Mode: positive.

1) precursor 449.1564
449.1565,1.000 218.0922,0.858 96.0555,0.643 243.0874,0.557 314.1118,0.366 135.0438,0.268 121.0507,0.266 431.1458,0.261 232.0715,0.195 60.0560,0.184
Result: C22H21N6O5+; most likely C22H20N6O5 as [M+H]+. No structure assigned. Confidence 0.94. Eluted at 3.7 min.
Annotated peaks: 449.1565: C22H21N6O5+ precursor; 431.1458: C22H19N6O4+ loss of H2O; 314.1118: C14H14N6O3+•; 243.0874: C12H11N4O2+; 232.0715: C11H10N3O3+; 218.0922: C11H12N3O2+; 135.0438: C8H7O2+; 121.0507: C5H5N4+; 96.0555: C4H6N3+

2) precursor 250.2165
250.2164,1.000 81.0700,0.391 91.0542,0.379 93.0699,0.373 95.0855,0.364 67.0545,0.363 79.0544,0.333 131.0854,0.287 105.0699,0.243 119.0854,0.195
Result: Composition C16H28NO+; not identified further. Confidence 0.97. Eluted at 3.7 min.
Annotated peaks: 250.2164: C16H28NO+ precursor; 131.0854: C10H11+ loss of C6H17NO; 119.0854: C9H11+ loss of C7H17NO; 105.0699: C8H9+ loss of C8H19NO; 95.0855: C7H11+ loss of C9H17NO; 93.0699: C7H9+ loss of C9H19NO; 91.0542: C7H7+ loss of C9H21NO; 81.0700: C6H9+ loss of C10H19NO; 79.0544: C6H7+ loss of C10H21NO; 67.0545: C5H7+ loss of C11H21NO

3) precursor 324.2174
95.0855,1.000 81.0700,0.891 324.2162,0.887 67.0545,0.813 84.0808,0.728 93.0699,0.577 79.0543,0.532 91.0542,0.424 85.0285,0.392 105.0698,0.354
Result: Composition C18H30NO4+; not identified further. Confidence 0.95. Eluted at 3.7 min.
Annotated peaks: 324.2162: C18H30NO4+ precursor; 105.0698: C8H9+; 95.0855: C7H11+; 93.0699: C7H9+; 91.0542: C7H7+; 85.0285: C4H5O2+; 84.0808: C5H10N+; 81.0700: C6H9+; 79.0543: C6H7+; 67.0545: C5H7+

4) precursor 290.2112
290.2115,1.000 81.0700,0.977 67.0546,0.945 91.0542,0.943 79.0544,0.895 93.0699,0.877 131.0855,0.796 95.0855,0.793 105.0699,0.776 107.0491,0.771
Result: Composition C18H28NO2+; not identified further. Confidence 0.92. Eluted at 3.7 min.
Annotated peaks: 290.2115: C18H28NO2+ precursor; 131.0855: C10H11+ loss of C8H17NO2; 107.0491: C7H7O+ loss of C11H21NO; 105.0699: C8H9+ loss of C10H19NO2; 95.0855: C7H11+ loss of C11H17NO2; 93.0699: C7H9+ loss of C11H19NO2; 91.0542: C7H7+ loss of C11H21NO2; 81.0700: C6H9+; 79.0544: C6H7+; 67.0546: C5H7+

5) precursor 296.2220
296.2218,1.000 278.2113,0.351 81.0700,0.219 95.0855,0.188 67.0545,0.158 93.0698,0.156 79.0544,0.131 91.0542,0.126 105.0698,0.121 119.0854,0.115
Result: Composition C17H30NO3+; not identified further. Confidence 1.00. Eluted at 3.7 min.
Annotated peaks: 296.2218: C17H30NO3+ precursor; 278.2113: C17H28NO2+ loss of H2O; 119.0854: C9H11+ loss of C8H19NO3; 105.0698: C8H9+ loss of C9H21NO3; 95.0855: C7H11+; 93.0698: C7H9+; 91.0542: C7H7+; 81.0700: C6H9+; 79.0544: C6H7+; 67.0545: C5H7+

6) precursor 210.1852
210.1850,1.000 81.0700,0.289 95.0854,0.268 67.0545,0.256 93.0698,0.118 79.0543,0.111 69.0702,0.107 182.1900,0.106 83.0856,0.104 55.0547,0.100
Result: C13H24NO+; most likely C13H23NO as [M+H]+. No structure assigned. Confidence 0.76. Eluted at 3.7 min.
Annotated peaks: 210.1850: C13H24NO+ precursor; 182.1900: C12H24N+ loss of CO; 95.0854: C7H11+ loss of C6H13NO; 93.0698: C7H9+ loss of C6H15NO; 83.0856: C6H11+ loss of C7H13NO; 81.0700: C6H9+ loss of C7H15NO; 79.0543: C6H7+ loss of C7H17NO; 69.0702: C5H9+ loss of C8H15NO; 67.0545: C5H7+ loss of C8H17NO; 55.0547: C4H7+ loss of C9H17NO

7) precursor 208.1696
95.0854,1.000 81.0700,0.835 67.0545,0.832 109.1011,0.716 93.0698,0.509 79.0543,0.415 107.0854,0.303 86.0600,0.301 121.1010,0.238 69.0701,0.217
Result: Composition C13H22NO+; not identified further. Confidence 0.97. Eluted at 3.7 min.
Annotated peaks: 121.1010: C9H13+ loss of C4H9NO; 109.1011: C8H13+ loss of C5H9NO; 107.0854: C8H11+ loss of C5H11NO; 95.0854: C7H11+ loss of C6H11NO; 93.0698: C7H9+ loss of C6H13NO; 86.0600: C4H8NO+ loss of C9H14; 81.0700: C6H9+ loss of C7H13NO; 79.0543: C6H7+ loss of C7H15NO; 69.0701: C5H9+ loss of C8H13NO; 67.0545: C5H7+ loss of C8H15NO

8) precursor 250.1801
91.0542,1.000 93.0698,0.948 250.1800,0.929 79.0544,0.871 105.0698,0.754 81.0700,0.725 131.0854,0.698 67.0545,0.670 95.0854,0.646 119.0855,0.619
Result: Composition C15H24NO2+; not identified further. Confidence 0.98. Eluted at 3.7 min.
Annotated peaks: 250.1800: C15H24NO2+ precursor; 131.0854: C10H11+ loss of C5H13NO2; 119.0855: C9H11+ loss of C6H13NO2; 105.0698: C8H9+ loss of C7H15NO2; 95.0854: C7H11+ loss of C8H13NO2; 93.0698: C7H9+ loss of C8H15NO2; 91.0542: C7H7+ loss of C8H17NO2; 81.0700: C6H9+ loss of C9H15NO2; 79.0544: C6H7+ loss of C9H17NO2; 67.0545: C5H7+ loss of C10H17NO2

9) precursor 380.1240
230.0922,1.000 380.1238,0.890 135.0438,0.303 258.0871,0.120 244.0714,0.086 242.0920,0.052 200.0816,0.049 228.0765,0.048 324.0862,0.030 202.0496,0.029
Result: C20H18N3O5+; most likely C20H17N3O5 as [M+H]+. No structure assigned. Confidence 0.93. Eluted at 3.7 min.
Annotated peaks: 380.1238: C20H18N3O5+ precursor; 258.0871: C13H12N3O3+ loss of C7H6O2; 244.0714: C12H10N3O3+ loss of C8H8O2; 242.0920: C13H12N3O2+ loss of C7H6O3; 230.0922: C12H12N3O2+ loss of C8H6O3; 228.0765: C12H10N3O2+ loss of C8H8O3; 200.0816: C11H10N3O+ loss of C9H8O4; 135.0438: C8H7O2+

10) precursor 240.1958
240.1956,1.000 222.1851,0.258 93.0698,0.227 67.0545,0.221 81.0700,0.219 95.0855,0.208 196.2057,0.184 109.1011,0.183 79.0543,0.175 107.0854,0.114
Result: Composition C14H26NO2+; not identified further. Confidence 0.99. Eluted at 3.7 min.
Annotated peaks: 240.1956: C14H26NO2+ precursor; 222.1851: C14H24NO+ loss of H2O; 196.2057: C13H26N+ loss of CO2; 109.1011: C8H13+ loss of C6H13NO2; 107.0854: C8H11+ loss of C6H15NO2; 95.0855: C7H11+ loss of C7H15NO2; 93.0698: C7H9+ loss of C7H17NO2; 81.0700: C6H9+ loss of C8H17NO2; 79.0543: C6H7+ loss of C8H19NO2; 67.0545: C5H7+ loss of C9H19NO2

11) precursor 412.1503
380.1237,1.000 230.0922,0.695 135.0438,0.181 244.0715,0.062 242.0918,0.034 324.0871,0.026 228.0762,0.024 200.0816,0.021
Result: Formula C21H21N3O6 ([M+H]+), rings plus double bonds: 13. No structure assigned. Eluted at 3.7 min.
Annotated peaks: 380.1237: C20H18N3O5+ loss of CH4O; 244.0715: C12H10N3O3+ loss of C9H12O3; 230.0922: C12H12N3O2+ loss of C9H10O4; 135.0438: C8H7O2+

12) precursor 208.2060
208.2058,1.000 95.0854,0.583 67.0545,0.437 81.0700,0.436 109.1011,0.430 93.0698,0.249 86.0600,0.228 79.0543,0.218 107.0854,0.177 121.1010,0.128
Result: Composition C14H26N+; not identified further. Confidence 0.99. Eluted at 3.7 min.
Annotated peaks: 208.2058: C14H26N+ precursor; 121.1010: C9H13+ loss of C5H13N; 109.1011: C8H13+ loss of C6H13N; 107.0854: C8H11+ loss of C6H15N; 95.0854: C7H11+ loss of C7H15N; 93.0698: C7H9+ loss of C7H17N; 81.0700: C6H9+ loss of C8H17N; 79.0543: C6H7+ loss of C8H19N; 67.0545: C5H7+ loss of C9H19N

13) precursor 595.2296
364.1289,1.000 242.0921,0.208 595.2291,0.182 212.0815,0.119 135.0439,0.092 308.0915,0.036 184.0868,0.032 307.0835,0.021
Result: No annotation. Eluted at 3.7 min.

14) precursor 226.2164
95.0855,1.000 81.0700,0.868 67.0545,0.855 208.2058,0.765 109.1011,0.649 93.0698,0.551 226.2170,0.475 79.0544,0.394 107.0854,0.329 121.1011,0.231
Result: C14H28NO+; most likely C14H27NO as [M+H]+. No structure assigned. Confidence 0.80. Eluted at 3.8 min.
Annotated peaks: 226.2170: C14H28NO+ precursor; 208.2058: C14H26N+ loss of H2O; 121.1011: C9H13+ loss of C5H15NO; 109.1011: C8H13+ loss of C6H15NO; 107.0854: C8H11+ loss of C6H17NO; 95.0855: C7H11+ loss of C7H17NO; 93.0698: C7H9+ loss of C7H19NO; 81.0700: C6H9+ loss of C8H19NO; 79.0544: C6H7+ loss of C8H21NO; 67.0545: C5H7+ loss of C9H21NO

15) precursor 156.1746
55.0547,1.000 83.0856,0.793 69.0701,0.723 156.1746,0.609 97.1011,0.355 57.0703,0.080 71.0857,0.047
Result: Composition C10H22N+; not identified further. Likely class: Organonitrogen compounds. Confidence 1.00. Eluted at 3.8 min.
Annotated peaks: 156.1746: C10H22N+ precursor; 97.1011: C7H13+ loss of C3H9N; 83.0856: C6H11+ loss of C4H11N; 71.0857: C5H11+ loss of C5H11N; 69.0701: C5H9+ loss of C5H13N; 57.0703: C4H9+ loss of C6H13N; 55.0547: C4H7+ loss of C6H15N

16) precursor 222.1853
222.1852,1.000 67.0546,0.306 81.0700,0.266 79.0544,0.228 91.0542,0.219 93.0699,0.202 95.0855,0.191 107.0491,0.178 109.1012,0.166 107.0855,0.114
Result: Composition C14H24NO+; not identified further. Confidence 0.99. Eluted at 3.8 min.
Annotated peaks: 222.1852: C14H24NO+ precursor; 109.1012: C8H13+ loss of C6H11NO; 107.0855: C8H11+ loss of C6H13NO; 107.0491: C7H7O+ loss of C7H17N; 95.0855: C7H11+ loss of C7H13NO; 93.0699: C7H9+ loss of C7H15NO; 91.0542: C7H7+ loss of C7H17NO; 81.0700: C6H9+ loss of C8H15NO; 79.0544: C6H7+ loss of C8H17NO; 67.0546: C5H7+ loss of C9H17NO

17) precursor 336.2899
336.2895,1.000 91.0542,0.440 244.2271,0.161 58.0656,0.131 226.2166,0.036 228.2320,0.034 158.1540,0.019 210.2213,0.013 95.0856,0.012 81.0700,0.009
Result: C21H38NO2+; most likely C21H38NO2 as [M]+. No structure assigned. Likely class: Benzene and substituted derivatives. Confidence 0.94. Eluted at 3.8 min.
Structure candidates for C21H38NO2 [M]+, most likely first: C[N+](C)(CCCCCCCCCCC(O)CO)Cc1ccccc1 (in silico) 18%; something else 82%
Annotated peaks: 336.2895: C21H38NO2+ precursor; 244.2271: C14H30NO2+ loss of C7H8; 228.2320: C14H30NO+ loss of C7H8O; 226.2166: C14H28NO+ loss of C7H10O; 158.1540: C9H20NO+ loss of C12H18O; 91.0542: C7H7+; 58.0656: C3H8N+

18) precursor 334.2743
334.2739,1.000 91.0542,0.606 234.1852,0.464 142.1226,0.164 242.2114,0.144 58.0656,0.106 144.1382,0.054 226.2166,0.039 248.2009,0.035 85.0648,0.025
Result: Composition C21H36NO2+; not identified further. Confidence 0.97. Eluted at 3.8 min.
Annotated peaks: 334.2739: C21H36NO2+ precursor; 248.2009: C16H26NO+ loss of C5H10O; 242.2114: C14H28NO2+ loss of C7H8; 234.1852: C15H24NO+ loss of C6H12O; 226.2166: C14H28NO+ loss of C7H8O; 144.1382: C8H18NO+ loss of C13H18O; 142.1226: C8H16NO+ loss of C13H20O; 91.0542: C7H7+; 85.0648: C5H9O+; 58.0656: C3H8N+

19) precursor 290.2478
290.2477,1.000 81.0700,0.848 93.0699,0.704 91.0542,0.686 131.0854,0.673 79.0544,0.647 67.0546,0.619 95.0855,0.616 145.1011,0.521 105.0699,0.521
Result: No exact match. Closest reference: Dihydrotestosterone, CC12CCC3C(CCC4CC(=O)CCC43C)C1CCC2O ([M+H]+ 291.2319), shifted by -0.9840 (+HN -O). So [M+H]+ of C19H31NO. Most simply O replaced by NH (such as acid to amide), position undetermined. Eluted at 3.9 min.
Annotated peaks: 290.2477: C19H32NO+ precursor; 145.1011: C11H13+ loss of C8H19NO; 131.0854: C10H11+ loss of C9H21NO; 105.0699: C8H9+ loss of C11H23NO; 95.0855: C7H11+ loss of C12H21NO; 93.0699: C7H9+ loss of C12H23NO; 91.0542: C7H7+ loss of C12H25NO; 81.0700: C6H9+; 79.0544: C6H7+; 67.0546: C5H7+

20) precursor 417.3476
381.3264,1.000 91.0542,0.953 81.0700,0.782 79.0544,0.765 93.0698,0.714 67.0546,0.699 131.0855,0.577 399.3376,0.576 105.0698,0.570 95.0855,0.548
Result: Tentative composition C26H45N2O2+. Confidence 0.78. Eluted at 3.9 min.
Annotated peaks: 399.3376: C26H43N2O+ loss of H2O; 381.3264: C26H41N2+ loss of 2 H2O; 131.0855: C10H11+; 105.0698: C8H9+; 95.0855: C7H11+; 93.0698: C7H9+; 91.0542: C7H7+; 81.0700: C6H9+; 79.0544: C6H7+; 67.0546: C5H7+

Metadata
Source given for the study: environmental samples
Acquired on: Q Exactive
This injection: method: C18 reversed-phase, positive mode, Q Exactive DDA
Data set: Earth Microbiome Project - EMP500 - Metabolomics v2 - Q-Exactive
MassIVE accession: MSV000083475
